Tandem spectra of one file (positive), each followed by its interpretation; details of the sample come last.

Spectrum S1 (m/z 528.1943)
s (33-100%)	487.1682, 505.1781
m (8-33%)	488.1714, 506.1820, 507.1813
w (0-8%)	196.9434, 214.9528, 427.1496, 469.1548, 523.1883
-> No annotation. tR 3.9 min.

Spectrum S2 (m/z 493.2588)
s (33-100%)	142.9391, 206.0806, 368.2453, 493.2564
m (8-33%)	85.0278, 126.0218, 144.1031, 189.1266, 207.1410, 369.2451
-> Unknown. tR 3.9 min.

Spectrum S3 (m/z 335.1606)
s (33-100%)	257.1283 [C15H17N2O2+ (loss of C2H6O3)]
m (8-33%)	229.1329 [C14H17N2O+], 241.0975 [C14H13N2O2+ (loss of C3H10O3)], 258.1328, 285.1234 [C16H17N2O3+ (loss of CH6O2)], 303.1332 [C16H19N2O4+ (loss of CH4O)]
w (0-8%)	212.1016, 228.0894, 240.0901, 242.1049
-> C17H23N2O5+; most likely C17H22N2O5 as [M+H]+. No structure assigned. tR 4.1 min.

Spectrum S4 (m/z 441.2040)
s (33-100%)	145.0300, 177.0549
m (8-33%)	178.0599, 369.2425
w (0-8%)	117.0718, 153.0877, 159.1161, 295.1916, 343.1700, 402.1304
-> No annotation. tR 4.3 min.

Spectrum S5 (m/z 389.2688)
s (33-100%)	197.1321 [C15H17+], 335.2359 [C24H31O+ (loss of 3 H2O)], 353.2473 [C24H33O2+ (loss of 2 H2O)], 371.2603
m (8-33%)	145.1007 [C11H13+], 157.1015 [C12H13+], 159.1154, 211.1482 [C16H19+], 225.1616, 354.2514
-> The ion is C24H37O4+. tR 4.6 min.
Candidates for C24H36O4 [M+H]+, with the chance of each: CC(CCC(=O)O)C1CCC2C3=CCC4CC(O)CCC4(C)C3=CC(O)C21C, p=0.13; none of these, p=0.87

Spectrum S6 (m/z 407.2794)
s (33-100%)	197.1325 [C15H17+], 213.1640 [C16H21+], 243.1384, 307.2428 [C23H31+], 353.2479 [C24H33O2+ (loss of 3 H2O)]
m (8-33%)	145.1011 [C11H13+], 159.1171 [C12H15+], 325.2523 [C23H33O+ (loss of CH6O4)], 335.2369 [C24H31O+ (loss of H8O4)], 354.2514
-> C24H38O5, seen as [M+H]+. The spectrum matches 3-alpha-7-beta-12-keto, CC(CCC(=O)O)C1CCC2C3C(O)CC4CC(O)CCC4(C)C3CC(=O)C12C (MSI level 2). tR 4.6 min.

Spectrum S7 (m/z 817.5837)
s (33-100%)	355.2635 [C24H35O2+], 373.2740 [C24H37O3+]
m (8-33%)	356.2667, 374.2775
w (0-8%)	337.2533 [C24H33O+], 357.2696, 391.2840 [C24H39O4+]
-> The ion is C48H81O10+. Likely class: Steroids and steroid derivatives. tR 4.8 min.
Candidates for C24H40O5 [2M+H]+, with the chance of each: cholic acid, CC(CCC(=O)O)C1CCC2C3C(O)CC4CC(O)CCC4(C)C3CC(O)C12C, p=0.30; none of these, p=0.70

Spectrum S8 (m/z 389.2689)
s (33-100%)	227.1431 [C16H19O+], 335.2374 [C24H31O+ (loss of 3 H2O)], 353.2476 [C24H33O2+ (loss of 2 H2O)], 371.2583 [C24H35O3+ (loss of H2O)]
m (8-33%)	145.1014 [C11H13+], 157.1013 [C12H13+], 159.1172 [C12H15+], 185.1331 [C14H17+], 211.1483 [C16H19+], 354.2509
-> The ion is C24H37O4+. tR 4.8 min.

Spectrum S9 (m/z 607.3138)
s (33-100%)	166.0864 [C9H12NO2+], 180.1021 [C10H14NO2+], 303.1700 [C17H23N2O3+]
m (8-33%)	124.0750 [C7H10NO+], 148.0755 [C9H10NO+], 181.1048, 287.1410 [C19H17N3+•], 303.1358, 305.1499 [C16H21N2O4+], 480.2128 [C26H30N3O6+]
-> C33H43N4O7+; most likely C33H42N4O7 as [M+H]+. No structure assigned. tR 4.9 min.

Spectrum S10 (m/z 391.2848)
s (33-100%)	147.1174 [C11H15+], 161.1329 [C12H17+], 213.1640 [C16H21+], 355.2631 [C24H35O2+ (loss of 2 H2O)]
m (8-33%)	119.0851 [C9H11+], 133.1015 [C10H13+], 145.1013 [C11H13+], 159.1170 [C12H15+], 175.1485 [C13H19+], 337.2512
-> C24H39O4+; most likely C24H38O4 as [M+H]+. No structure assigned. tR 5.0 min.
Candidates, with the chance of each: CC(CCC(=O)O)C1CCC2C3CC(=O)C4CC(O)CCC4(C)C3CCC12C as [M+H]+, p=0.16; 3beta,7beta-Dihydroxychol-5-en-24-oic Acid, CC(CCC(=O)O)C1CCC2C3C(O)C=C4CC(O)CCC4(C)C3CCC12C as [M+H]+, p=0.06; Muricholic acid, CC(CCC(=O)O)C1CCC2C3C(O)C(O)C4CC(O)CCC4(C)C3CCC12C as [M+H-H2O]+, p=0.04; 12alpha-hydroxy-3-oxo-5beta-cholan-24-oate, CC(CCC(=O)O)C1CCC2C3CCC4CC(=O)CCC4(C)C3CC(O)C12C as [M+H]+, p=0.04; none of these, p=0.70

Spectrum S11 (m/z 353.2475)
s (33-100%)	143.0855 [C11H11+], 145.1013 [C11H13+], 157.1013 [C12H13+], 183.1171 [C14H15+], 185.1328 [C14H17+], 209.1328 [C16H17+], 225.1643 [C17H21+], 235.1483 [C18H19+], 245.1540 [C16H21O2+], 297.1858 [C20H25O2+ (loss of C4H8)]
-> The ion is C24H33O2+. Likely class: Steroids and steroid derivatives. Possibly formed in the source. tR 5.1 min.

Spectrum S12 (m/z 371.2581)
s (33-100%)	157.1014 [C12H13+], 159.1170 [C12H15+], 197.1327 [C15H17+], 211.1486 [C16H19+], 309.2570 [C23H33+ (loss of CH2O3)], 335.2377 [C24H31O+ (loss of 2 H2O)], 353.2484 [C24H33O2+ (loss of H2O)], 371.2582 [C24H35O3+ (precursor)]
m (8-33%)	145.1012 [C11H13+], 227.1434 [C16H19O+]
-> The ion is C24H35O3+. Possibly formed in the source. tR 5.1 min.

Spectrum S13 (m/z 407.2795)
s (33-100%)	213.1636 [C16H21+], 243.1381, 307.2427 [C23H31+], 335.2383, 353.2480 [C24H33O2+ (loss of 3 H2O)]
m (8-33%)	145.1011 [C11H13+], 197.1331 [C15H17+], 199.1481 [C15H19+], 354.2519, 371.2591 [C24H35O3+ (loss of 2 H2O)]
-> Neutral formula C24H38O5 ([M+H]+); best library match 3-alpha-7-beta-12-keto, SMILES CC(CCC(=O)O)C1CCC2C3C(O)CC4CC(O)CCC4(C)C3CC(=O)C12C. tR 5.1 min.

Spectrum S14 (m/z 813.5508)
s (33-100%)	353.2473 [C24H33O2+], 371.2587 [C24H35O3+], 389.2708
m (8-33%)	335.2374 [C24H31O+], 354.2532, 355.2564, 372.2648, 390.2746, 407.2793 [C24H39O5+], 408.2808
-> The ion is C48H77O10+. Likely class: Steroids and steroid derivatives. tR 5.1 min.

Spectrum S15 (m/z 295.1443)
s (33-100%)	235.1239 [C16H15N2+ (loss of C2H4O2)], 280.1207 [C17H16N2O2+•], 295.1441 [C18H19N2O2+ (precursor)]
m (8-33%)	130.0651 [C9H8N+], 136.0757 [C8H10NO+], 221.1081 [C15H13N2+ (loss of C3H6O2)], 222.1148 [C15H14N2+•], 236.1323, 249.1391 [C17H17N2+ (loss of CH2O2)], 277.1360
-> The ion is C18H19N2O2+. tR 5.2 min.

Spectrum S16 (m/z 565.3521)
s (33-100%)	440.3372 [C25H46NO5+], 565.3487 [C27H53N2O8S+ (precursor)]
m (8-33%)	85.0289 [C4H5O2+], 126.0215 [C2H8NO3S+], 315.2551, 353.2727, 383.2971 [C23H43O2S+], 386.2346, 404.2465 [C20H38NO5S+], 441.3401
-> C27H53N2O8S+; most likely C27H52N2O8S as [M+H]+. No structure assigned. tR 5.2 min.
Candidates for C27H52N2O8S [M+H]+, with the chance of each: C[N+](C)(C)CC(CC(=O)[O-])OC(=O)CCCCCCCCCCCCCCCCC(=O)NCCS(=O)(=O)O (in silico), p=0.22; none of these, p=0.78

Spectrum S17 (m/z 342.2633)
s (33-100%)	85.0284 [C4H5O2+]
m (8-33%)	144.1028 [C7H14NO2+], 157.0497 [C7H9O4+], 181.1573, 240.2294, 283.1891, 342.2622 [C19H36NO4+ (precursor)]
w (0-8%)	145.1027, 162.1126 [C7H16NO3+], 284.1917
-> [M+H]+ of CAR 12:1, C19H35NO4 (rule-based lipid annotation). The chain is known only by its carbons and double bonds. tR 5.3 min.

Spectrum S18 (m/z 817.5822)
s (33-100%)	355.2635 [C24H35O2+], 373.2738 [C24H37O3+]
m (8-33%)	356.2666, 374.2773
w (0-8%)	245.1535, 337.2529 [C24H33O+], 357.2695, 375.2797
-> The ion is C48H81O10+. Likely class: Steroids and steroid derivatives. tR 5.4 min.

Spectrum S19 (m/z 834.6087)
s (33-100%)	355.2635 [C24H35O2+], 373.2738 [C24H37O3+]
m (8-33%)	356.2671, 374.2771, 391.2843 [C24H39O4+], 426.3212 [C24H44NO5+], 427.3245, 431.2769
w (0-8%)	337.2528, 375.2807
-> The ion is C48H84NO10+. Likely class: Steroids and steroid derivatives. tR 5.4 min.

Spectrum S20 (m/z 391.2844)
s (33-100%)	161.1329 [C12H17+], 213.1624, 355.2635 [C24H35O2+ (loss of 2 H2O)], 357.2798
m (8-33%)	95.0855 [C7H11+], 119.0851 [C9H11+], 133.1018 [C10H13+], 135.1182, 145.1017 [C11H13+], 159.1169 [C12H15+]
-> cholic acid, CC(CCC(=O)O)C1CCC2C3C(O)CC4CC(O)CCC4(C)C3CC(O)C12C or a close isomer (C24H40O5, [M+H-H2O]+). Likely class: Steroids and steroid derivatives. tR 5.4 min.
Candidates, with the chance of each: 3alpha,12alpha-Dihydroxy-5beta-chol-8-en-24-oic Acid, CC(CCC(=O)O)C1CCC2C3=C(CC(O)C21C)C1(C)CCC(O)CC1CC3 as [M+H]+, p=0.16; cholic acid, CC(CCC(=O)O)C1CCC2C3C(O)CC4CC(O)CCC4(C)C3CC(O)C12C as [M+H-H2O]+, p=0.10; avicholic acid, CC(CCC(=O)O)C1C(O)CC2C3C(O)CC4CC(O)CCC4(C)C3CCC21C as [M+H-H2O]+, p=0.03; none of these, p=0.71

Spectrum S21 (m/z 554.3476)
s (33-100%)	120.0808 [C8H10N+], 166.0865 [C9H12NO2+], 317.2270 [C24H29+], 335.2372 [C24H31O+], 336.2428, 353.2480 [C24H33O2+]
m (8-33%)	227.1437 [C16H19O+], 500.3159 [C33H42NO3+ (loss of 3 H2O)], 518.3269 [C33H44NO4+ (loss of 2 H2O)], 536.3394
-> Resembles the [M+H]+ spectrum of Phe-gMCA (CC(CCC(=O)NC(Cc1ccccc1)C(=O)O)C1CCC2C3C(O)C(O)C4CC(O)CCC4(C)C3CCC12C, m/z 556.3633); the precursor differs by -H2. Formula C33H47NO6, [M+H]+. The link is tentative. tR 5.5 min.

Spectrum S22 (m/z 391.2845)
s (33-100%)	147.1170 [C11H15+], 161.1326 [C12H17+], 199.1483 [C15H19+], 201.1640 [C15H21+], 213.1639 [C16H21+], 215.1796 [C16H23+], 309.2580 [C23H33+ (loss of CH6O4)], 327.2685 [C23H35O+ (loss of CH2O2 + H2O)], 337.2526 [C24H33O+ (loss of 3 H2O)], 355.2629 [C24H35O2+ (loss of 2 H2O)]
-> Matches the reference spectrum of 12-Ketolithocholic acid. Formula C24H38O4, ion [M+H]+, structure CC(CCC(=O)O)C1CCC2C3CCC4CC(O)CCC4(C)C3CC(=O)C12C. tR 5.6 min.

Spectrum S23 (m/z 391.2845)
s (33-100%)	133.1015 [C10H13+], 147.1168 [C11H15+], 161.1326 [C12H17+], 199.1483 [C15H19+], 201.1637 [C15H21+], 215.1796 [C16H23+], 309.2579 [C23H33+ (loss of CH6O4)], 327.2685 [C23H35O+ (loss of CH2O2 + H2O)], 337.2520 [C24H33O+ (loss of 3 H2O)], 355.2637 [C24H35O2+ (loss of 2 H2O)]
-> C24H38O4, seen as [M+H]+. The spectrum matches 12-Ketolithocholic acid, CC(CCC(=O)O)C1CCC2C3CCC4CC(O)CCC4(C)C3CC(=O)C12C (MSI level 2). tR 5.6 min.

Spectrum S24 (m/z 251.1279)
s (33-100%)	135.0443 [C8H7O2+], 139.0388 [C7H7O3+], 153.0547 [C8H9O3+ (loss of C6H10O)], 209.1176 [C12H17O3+ (loss of C2H2O)]
m (8-33%)	210.1197
w (0-8%)	79.0554, 121.0278 [C7H5O2+], 136.0488, 140.0421, 154.0573
-> C14H19O4+; most likely C14H18O4 as [M+H]+. No structure assigned. tR 5.6 min.

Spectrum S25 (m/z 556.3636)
s (33-100%)	120.0799 [C8H10N+], 166.0865 [C9H12NO2+], 182.0812 [C9H12NO3+], 337.2531 [C24H33O+], 339.2680 [C24H35O+], 502.3307 [C33H44NO3+ (loss of 3 H2O)], 520.3417 [C33H46NO4+ (loss of 2 H2O)]
m (8-33%)	136.0754 [C8H10NO+], 319.2435, 321.2565
-> C33H50NO6+; most likely C33H49NO6 as [M+H]+. No structure assigned. tR 5.8 min.
Candidates for C33H49NO6 [M+H]+, with the chance of each: Tyr-DCA, CC(CCC(=O)NC(Cc1ccc(O)cc1)C(=O)O)C1CCC2C3CCC4CC(O)CCC4(C)C3CC(O)C12C, p=0.07; Tyr-CDCA, CC(CCC(=O)NC(Cc1ccc(O)cc1)C(=O)O)C1CCC2C3C(O)CC4CC(O)CCC4(C)C3CCC12C, p=0.04; none of these, p=0.89

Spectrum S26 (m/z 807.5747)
s (33-100%)	413.2666 [C24H38NaO4+], 415.2822 [C24H40NaO4+]
m (8-33%)	414.2704, 416.2859
w (0-8%)	417.2899, 431.2778
-> The ion is C48H80NaO8+. Likely class: Steroids and steroid derivatives. tR 5.8 min.

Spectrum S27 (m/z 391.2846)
s (33-100%)	145.1012 [C11H13+], 309.2581 [C23H33+ (loss of CH6O4)], 355.2634 [C24H35O2+ (loss of 2 H2O)]
m (8-33%)	149.1326 [C11H17+], 199.1484 [C15H19+], 201.1640 [C15H21+], 213.1639 [C16H21+], 215.1797 [C16H23+], 310.2614, 337.2533 [C24H33O+ (loss of 3 H2O)]
-> 12-Ketolithocholic acid, C24H38O4, [M+H]+, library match (level 2). SMILES C1C(=O)C2(C)C(C(C)CCC(=O)O)CCC2C2CCC3CC(O)CCC3(C)C12 A positional isomer or stereoisomer could give the same spectrum. tR 5.8 min.

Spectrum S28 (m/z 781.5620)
s (33-100%)	309.2583 [C23H33+], 355.2636 [C24H35O2+], 373.2743 [C24H37O3+], 391.2845 [C24H39O4+]
m (8-33%)	310.2616, 337.2532 [C24H33O+], 356.2669, 374.2773, 392.2879
w (0-8%)	338.2571
-> The ion is C48H77O8+. tR 5.9 min.

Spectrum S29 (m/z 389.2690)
s (33-100%)	145.1011 [C11H13+], 147.1165 [C11H15+], 199.1483 [C15H19+], 213.1641 [C16H21+], 309.2578 [C23H33+ (loss of CH4O4)], 325.2525 [C23H33O+ (loss of CH2O2 + H2O)]
m (8-33%)	159.1171 [C12H15+], 161.1327 [C12H17+], 307.2424 [C23H31+ (loss of CH6O4)], 353.2479 [C24H33O2+ (loss of 2 H2O)]
-> The ion is C24H37O4+. tR 5.9 min.

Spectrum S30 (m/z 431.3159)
s (33-100%)	145.1009 [C11H13+], 287.2005 [C19H27O2+], 395.2948 [C27H39O2+ (loss of 2 H2O)]
m (8-33%)	143.0855 [C11H11+], 159.1165 [C12H15+], 225.1639 [C17H21+], 269.1904 [C19H25O+], 377.2830 [C27H37O+ (loss of 3 H2O)], 396.2971, 413.3036 [C27H41O3+ (loss of H2O)]
-> The ion is C27H43O4+. tR 5.9 min.

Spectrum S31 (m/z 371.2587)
s (33-100%)	85.0282 [C4H5O2+], 145.1003 [C11H13+], 147.1165 [C11H15+], 325.2544
m (8-33%)	133.1018 [C10H13+], 159.1152, 161.1328 [C12H17+], 199.1482 [C15H19+], 213.1633 [C16H21+], 355.2628
-> The ion is C24H35O3+. tR 5.9 min.
Candidates for C24H34O3 [M+H]+, with the chance of each: CC(CCC(=O)O)C1CCC2C3C=CC4C=CCCC4(C)C3CC(=O)C12C (in silico), p=0.10; 3-Oxo-5beta-chola-8(14),11-dien-24-oic Acid, CC(CCC(=O)O)C1CCC2=C3CCC4CC(=O)CCC4(C)C3C=CC21C, p=0.04; none of these, p=0.86

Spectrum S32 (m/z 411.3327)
s (33-100%)	116.0692, 158.0926 [C6H12N3O2+], 175.1196 [C6H15N4O2+], 411.3330 [C22H43N4O3+ (precursor)]
m (8-33%)	81.0705 [C6H9+], 95.0852 [C7H11+], 109.1009 [C8H13+], 115.0871 [C5H11N2O+], 211.2077, 352.2852 [C21H38NO3+ (loss of CH5N3)]
-> C22H43N4O3+; most likely C22H42N4O3 as [M+H]+. No structure assigned. tR 6.0 min.

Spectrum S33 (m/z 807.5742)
s (33-100%)	415.2823 [C24H40NaO4+], 416.2861
m (8-33%)	357.2774 [C22H38NaO2+], 433.2917 [C24H42NaO5+]
w (0-8%)	358.2822, 413.2683 [C26H37O4+], 417.2906, 431.2544, 434.2968, 449.2594
-> The ion is C48H80NaO8+. tR 6.1 min.

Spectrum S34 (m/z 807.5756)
s (33-100%)	415.2829, 416.2859
m (8-33%)	413.2656 [C24H38NaO4+], 433.2915 [C24H42NaO5+]
w (0-8%)	357.2790 [C24H37O2+], 414.2598, 417.2817 [C20H42NaO7+], 431.2466, 434.2994, 449.2631
-> The ion is C48H80NaO8+. tR 6.1 min.

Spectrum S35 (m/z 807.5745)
s (33-100%)	415.2824 [C24H40NaO4+]
m (8-33%)	357.2794 [C24H37O2+], 416.2856, 433.2925 [C24H42NaO5+]
w (0-8%)	358.2833, 417.2896, 434.2965, 608.4194, 608.9214
-> The ion is C48H80NaO8+. Likely class: Steroids and steroid derivatives. tR 6.1 min.

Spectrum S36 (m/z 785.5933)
s (33-100%)	357.2800 [C24H37O2+], 358.2828
m (8-33%)	339.2689 [C24H35O+]
w (0-8%)	195.1381 [C12H19O2+], 215.1797 [C16H23+], 221.1540, 321.2582 [C24H33+], 340.2724, 359.2858, 375.2897 [C24H39O3+]
-> The ion is C48H81O8+. tR 6.1 min.
Candidates for C24H40O4 [2M+H]+, with the chance of each: Deoxycholic acid, CC(CCC(=O)O)C1CCC2C3CCC4CC(O)CCC4(C)C3CC(O)C12C, p=0.30; ChenoDeoxyCholic acid, CC(CCC(=O)O)C1CCC2C3C(O)CC4CC(O)CCC4(C)C3CCC12C, p=0.13; Hyodeoxycholic acid, CC(CCC(=O)O)C1CCC2C3CC(O)C4CC(O)CCC4(C)C3CCC12C, p=0.05; CC(CCC(=O)O)C1CCC2C3CCC4CC(O)CCC4(C)C3C(O)CC12C, p=0.04; 1beta,3alpha-Dihydroxy-5beta-cholan-24-oic Acid, CC(CCC(=O)O)C1CCC2C3CCC4CC(O)CC(O)C4(C)C3CCC12C, p=0.03; none of these, p=0.45

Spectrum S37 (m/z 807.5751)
s (33-100%)	415.2827 [C24H40NaO4+]
m (8-33%)	357.2794 [C24H37O2+], 416.2863, 433.2933 [C24H42NaO5+]
w (0-8%)	358.2827, 413.2678, 417.2894, 434.2968, 608.4184, 608.9206
-> The ion is C48H80NaO8+. tR 6.2 min.

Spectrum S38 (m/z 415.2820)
s (33-100%)	357.2790 [C24H37O2+ (loss of H3NaO2)], 415.2818 [C24H40NaO4+ (precursor)]
m (8-33%)	107.0852 [C8H11+], 135.1166 [C10H15+], 147.1159 [C11H15+], 149.1323 [C11H17+], 161.1323 [C12H17+], 215.1802 [C16H23+], 358.2820, 413.2642
-> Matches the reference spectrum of Deoxycholic acid. Formula C24H40O4, ion [M+Na]+, structure CC(CCC(=O)O)C1CCC2C3CCC4CC(O)CCC4(C)C3CC(O)C12C. The isomer ChenoDeoxyCholic acid (CC(CCC(=O)O)C1CCC2C3C(O)CC4CC(O)CCC4(C)C3CCC12C) fits about as well. May be an in-source fragment of S35. tR 6.2 min.

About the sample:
Organism or sample type: Acinonyx jubatus
Acquired on: maXis
Material: feces
Method: C18 positive ESI maXis
Treatment: diet change to new meat diet
Time: DAY 1
Health: healthy
Title: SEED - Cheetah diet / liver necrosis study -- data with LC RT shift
